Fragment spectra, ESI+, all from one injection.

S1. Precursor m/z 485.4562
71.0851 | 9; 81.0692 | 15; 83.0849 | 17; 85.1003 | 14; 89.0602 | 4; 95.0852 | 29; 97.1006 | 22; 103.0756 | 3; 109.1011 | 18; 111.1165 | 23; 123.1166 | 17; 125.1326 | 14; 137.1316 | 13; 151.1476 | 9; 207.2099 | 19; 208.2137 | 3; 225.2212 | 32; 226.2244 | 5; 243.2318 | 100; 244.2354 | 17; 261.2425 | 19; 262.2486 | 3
Ion formula C30H61O4+; adduct and structure open. Confidence 0.99. RT = 887 s.
Assigned peaks: m/z 261.2425 C15H33O3+; m/z 243.2318 C15H31O2+; m/z 225.2212 C15H29O+; m/z 207.2099 C15H27+; m/z 151.1476 C11H19+; m/z 137.1316 C10H17+; m/z 125.1326 C9H17+; m/z 123.1166 C9H15+; m/z 111.1165 C8H15+; m/z 109.1011 C8H13+; m/z 97.1006 C7H13+; m/z 95.0852 C7H11+; m/z 85.1003 C6H13+; m/z 83.0849 C6H11+; m/z 81.0692 C6H9+; m/z 71.0851 C5H11+

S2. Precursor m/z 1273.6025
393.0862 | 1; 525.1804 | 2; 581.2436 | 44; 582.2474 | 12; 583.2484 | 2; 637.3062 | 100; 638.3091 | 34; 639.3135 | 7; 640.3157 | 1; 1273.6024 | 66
Unassigned. RT = 938 s

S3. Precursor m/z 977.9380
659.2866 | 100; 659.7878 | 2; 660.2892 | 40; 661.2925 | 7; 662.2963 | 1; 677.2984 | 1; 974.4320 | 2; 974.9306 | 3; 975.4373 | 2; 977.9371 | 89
Unknown. RT = 941 s

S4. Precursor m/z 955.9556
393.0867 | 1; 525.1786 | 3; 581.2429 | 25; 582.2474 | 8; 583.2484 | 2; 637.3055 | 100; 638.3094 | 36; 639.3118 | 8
Not annotated. RT = 941 s

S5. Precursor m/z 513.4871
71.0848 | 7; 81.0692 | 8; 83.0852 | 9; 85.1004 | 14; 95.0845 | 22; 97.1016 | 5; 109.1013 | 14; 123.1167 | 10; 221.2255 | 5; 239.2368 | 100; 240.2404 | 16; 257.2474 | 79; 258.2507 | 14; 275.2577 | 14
Ion formula C32H65O4+; adduct and structure open. Likely class: Fatty Acyls. Confidence 1.00. RT = 943 s.
Assigned peaks: m/z 275.2577 C16H35O3+; m/z 257.2474 C16H33O2+; m/z 239.2368 C16H31O+; m/z 221.2255 C16H29+; m/z 123.1167 C9H15+; m/z 109.1013 C8H13+; m/z 97.1016 C7H13+; m/z 95.0845 C7H11+; m/z 85.1004 C6H13+; m/z 83.0852 C6H11+; m/z 81.0692 C6H9+; m/z 71.0848 C5H11+

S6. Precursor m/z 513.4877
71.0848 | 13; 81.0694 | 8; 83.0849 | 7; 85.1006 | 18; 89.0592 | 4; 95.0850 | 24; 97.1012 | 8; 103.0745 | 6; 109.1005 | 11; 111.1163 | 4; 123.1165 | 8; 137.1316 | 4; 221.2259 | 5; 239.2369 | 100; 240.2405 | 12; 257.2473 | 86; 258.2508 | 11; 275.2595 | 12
Ion formula C32H65O4+; adduct and structure open. Likely class: Fatty Acyls. Confidence 1.00. RT = 947 s.
Assigned peaks: m/z 257.2473 C16H33O2+; m/z 239.2369 C16H31O+; m/z 221.2259 C16H29+; m/z 137.1316 C10H17+; m/z 123.1165 C9H15+; m/z 109.1005 C8H13+; m/z 103.0745 C5H11O2+; m/z 97.1012 C7H13+; m/z 95.0850 C7H11+; m/z 85.1006 C6H13+; m/z 83.0849 C6H11+; m/z 81.0694 C6H9+; m/z 71.0848 C5H11+

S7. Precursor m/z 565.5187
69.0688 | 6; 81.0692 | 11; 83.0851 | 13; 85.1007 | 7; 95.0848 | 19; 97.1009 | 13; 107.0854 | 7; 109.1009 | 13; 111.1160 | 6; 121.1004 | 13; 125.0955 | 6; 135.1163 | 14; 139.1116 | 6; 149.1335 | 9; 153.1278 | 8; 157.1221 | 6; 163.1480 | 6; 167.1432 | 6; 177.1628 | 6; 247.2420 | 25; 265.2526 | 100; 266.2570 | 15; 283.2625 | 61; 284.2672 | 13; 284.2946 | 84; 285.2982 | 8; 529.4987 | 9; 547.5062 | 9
Ion formula C36H69O4+; adduct and structure open. Likely class: Fatty Acyls. Confidence 0.96. RT = 963 s.
Assigned peaks: m/z 547.5062 C36H67O3+ loss of H2O; m/z 283.2625 C18H35O2+; m/z 265.2526 C18H33O+; m/z 247.2420 C18H31+; m/z 177.1628 C13H21+; m/z 167.1432 C11H19O+; m/z 163.1480 C12H19+; m/z 157.1221 C9H17O2+; m/z 153.1278 C10H17O+; m/z 139.1116 C9H15O+; m/z 135.1163 C10H15+; m/z 125.0955 C8H13O+; m/z 121.1004 C9H13+; m/z 111.1160 C8H15+; m/z 109.1009 C8H13+; m/z 107.0854 C8H11+; m/z 97.1009 C7H13+; m/z 95.0848 C7H11+; m/z 85.1007 C6H13+; m/z 83.0851 C6H11+; m/z 81.0692 C6H9+; m/z 69.0688 C5H9+

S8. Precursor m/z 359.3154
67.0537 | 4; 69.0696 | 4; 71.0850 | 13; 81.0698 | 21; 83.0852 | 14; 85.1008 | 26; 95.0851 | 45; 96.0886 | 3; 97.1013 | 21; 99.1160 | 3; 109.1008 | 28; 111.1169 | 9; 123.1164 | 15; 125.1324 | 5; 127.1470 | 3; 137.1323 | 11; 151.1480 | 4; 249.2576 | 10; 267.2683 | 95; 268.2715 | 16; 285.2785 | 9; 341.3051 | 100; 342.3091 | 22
Tentative: MG 18:0 (C21H42O4, [M+H]+). The spectrum gives chain length, not branching or attachment site. Class: monoacylglycerol. RT = 968 s.
Assigned peaks: m/z 341.3051 C21H41O3+ loss of H2O; m/z 285.2785 C18H37O2+ loss of C3H6O2; m/z 267.2683 C18H35O+ loss of C3H8O3; m/z 249.2576 C18H33+; m/z 151.1480 C11H19+; m/z 137.1323 C10H17+; m/z 125.1324 C9H17+; m/z 123.1164 C9H15+; m/z 111.1169 C8H15+; m/z 109.1008 C8H13+; m/z 99.1160 C7H15+; m/z 97.1013 C7H13+; m/z 95.0851 C7H11+; m/z 85.1008 C6H13+; m/z 83.0852 C6H11+; m/z 81.0698 C6H9+; m/z 71.0850 C5H11+; m/z 69.0696 C5H9+; m/z 67.0537 C5H7+

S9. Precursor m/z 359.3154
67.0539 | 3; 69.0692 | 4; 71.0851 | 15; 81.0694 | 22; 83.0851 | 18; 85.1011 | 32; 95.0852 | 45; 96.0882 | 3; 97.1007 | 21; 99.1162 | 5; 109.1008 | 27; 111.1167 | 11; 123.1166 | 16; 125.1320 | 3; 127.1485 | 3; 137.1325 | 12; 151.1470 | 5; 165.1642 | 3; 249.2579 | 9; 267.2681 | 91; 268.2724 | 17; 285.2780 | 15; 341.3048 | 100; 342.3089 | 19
Level 3: C21H42O4 | [M+H]+ | MG 18:0 or isomer. (monoacylglycerol). RT = 970 s.
Assigned peaks: m/z 341.3048 C21H41O3+ loss of H2O; m/z 285.2780 C18H37O2+ loss of C3H6O2; m/z 267.2681 C18H35O+ loss of C3H8O3; m/z 249.2579 C18H33+; m/z 165.1642 C12H21+; m/z 151.1470 C11H19+; m/z 137.1325 C10H17+; m/z 125.1320 C9H17+; m/z 123.1166 C9H15+; m/z 111.1167 C8H15+; m/z 109.1008 C8H13+; m/z 99.1162 C7H15+; m/z 97.1007 C7H13+; m/z 95.0852 C7H11+; m/z 85.1011 C6H13+; m/z 83.0851 C6H11+; m/z 81.0694 C6H9+; m/z 71.0851 C5H11+; m/z 69.0692 C5H9+; m/z 67.0539 C5H7+

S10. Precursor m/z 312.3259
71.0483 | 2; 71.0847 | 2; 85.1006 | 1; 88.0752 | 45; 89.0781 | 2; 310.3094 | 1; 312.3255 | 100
Ion formula C20H42NO+; adduct and structure open. Confidence 1.00. RT = 1014 s.
Assigned peaks: m/z 312.3255 precursor; m/z 88.0752 C4H10NO+

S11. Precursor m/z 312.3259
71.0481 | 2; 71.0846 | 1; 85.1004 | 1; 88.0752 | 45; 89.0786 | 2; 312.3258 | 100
C20H42NO+; most likely C20H41NO as [M+H]+. No structure assigned. Confidence 0.99. RT = 1015 s.
Chance of each structure for C20H41NO [M+H]+: N-hexadecylbutanamide, CCCCCCCCCCCCCCCCNC(=O)CCC 0.07; N-hexadecyl-2-methylpropanamide, CCCCCCCCCCCCCCCCNC(=O)C(C)C 0.04; other 0.89
Assigned peaks: m/z 312.3258 precursor; m/z 88.0752 C4H10NO+; m/z 71.0481 C4H7O+

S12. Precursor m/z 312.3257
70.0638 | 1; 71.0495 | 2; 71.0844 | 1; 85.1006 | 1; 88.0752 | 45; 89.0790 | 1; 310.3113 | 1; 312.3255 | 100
Ion formula C20H42NO+; adduct and structure open. Confidence 1.00. RT = 1017 s.
Assigned peaks: m/z 312.3255 precursor; m/z 88.0752 C4H10NO+

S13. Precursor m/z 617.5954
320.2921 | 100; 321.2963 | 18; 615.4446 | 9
Ion formula C38H78N2NaO2+; adduct and structure open. Confidence 0.94. RT = 1045 s.
Assigned peaks: m/z 320.2921 C19H39NNaO+

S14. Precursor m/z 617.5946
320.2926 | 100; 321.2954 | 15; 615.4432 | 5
Ion formula C38H78N2NaO2+; adduct and structure open. Confidence 0.94. RT = 1046 s.
Assigned peaks: m/z 320.2926 C19H39NNaO+

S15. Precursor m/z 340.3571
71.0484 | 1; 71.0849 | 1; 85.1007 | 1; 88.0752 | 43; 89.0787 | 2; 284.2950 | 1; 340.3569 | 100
Ion formula C22H46NO+; adduct and structure open. Confidence 1.00. RT = 1100 s.
Assigned peaks: m/z 340.3569 precursor; m/z 88.0752 C4H10NO+

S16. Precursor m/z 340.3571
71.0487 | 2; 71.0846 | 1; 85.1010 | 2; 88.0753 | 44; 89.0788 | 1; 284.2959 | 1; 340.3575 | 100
Ion formula C22H46NO+; adduct and structure open. Confidence 0.99. RT = 1101 s.
Assigned peaks: m/z 340.3575 precursor; m/z 88.0753 C4H10NO+

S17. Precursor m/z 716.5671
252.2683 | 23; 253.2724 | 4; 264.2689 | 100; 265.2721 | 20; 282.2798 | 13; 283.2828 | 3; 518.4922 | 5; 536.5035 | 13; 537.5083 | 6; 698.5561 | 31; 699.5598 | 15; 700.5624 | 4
C40H78NO9+; most likely C40H77NO9 as [M+H]+. No structure assigned. Likely class: Sphingolipids. Confidence 0.97. RT = 1121 s.
Assigned peaks: m/z 698.5561 C40H76NO8+ loss of H2O; m/z 536.5035 C34H66NO3+; m/z 518.4922 C34H64NO2+; m/z 264.2689 C18H34N+; m/z 252.2683 C17H34N+

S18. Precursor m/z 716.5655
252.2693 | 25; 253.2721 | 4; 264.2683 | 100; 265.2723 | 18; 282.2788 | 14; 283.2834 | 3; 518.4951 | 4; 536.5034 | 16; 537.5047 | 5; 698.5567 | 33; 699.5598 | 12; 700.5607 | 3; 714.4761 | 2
[M+H]+ of C40H77NO9. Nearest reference: HexCer 34:1;O3; the fit is partial. Sum composition; the individual chains are not resolved. Compound class: hexosylceramide. RT = 1122 s.
Assigned peaks: m/z 698.5567 C40H76NO8+ loss of H2O; m/z 536.5034 C34H66NO3+; m/z 282.2788 C18H36NO+; m/z 264.2683 C18H34N+

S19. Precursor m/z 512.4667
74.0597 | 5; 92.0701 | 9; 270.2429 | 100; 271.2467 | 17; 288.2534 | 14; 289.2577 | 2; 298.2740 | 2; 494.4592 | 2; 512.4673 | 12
Ion formula probably C31H62NO4+. Confidence 0.87. RT = 1169 s.
Assigned peaks: m/z 512.4673 precursor; m/z 288.2534 C16H34NO3+; m/z 270.2429 C16H32NO2+; m/z 92.0701 C3H10NO2+; m/z 74.0597 C3H8NO+

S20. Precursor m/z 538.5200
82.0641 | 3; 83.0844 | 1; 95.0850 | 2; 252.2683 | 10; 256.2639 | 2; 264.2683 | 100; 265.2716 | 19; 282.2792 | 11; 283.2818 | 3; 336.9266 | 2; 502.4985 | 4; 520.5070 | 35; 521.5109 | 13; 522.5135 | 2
[M+H]+ of Cer 18:1;O2/16:0, C34H67NO3 (rule-based lipid annotation). RT = 1264 s.
Assigned peaks: m/z 520.5070 C34H66NO2+ loss of H2O; m/z 282.2792 C18H36NO+; m/z 264.2683 C18H34N+; m/z 252.2683 C17H34N+

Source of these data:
Instrument: impact II
Sample metadata: method: positive mode, impact II; run type: blank
Title: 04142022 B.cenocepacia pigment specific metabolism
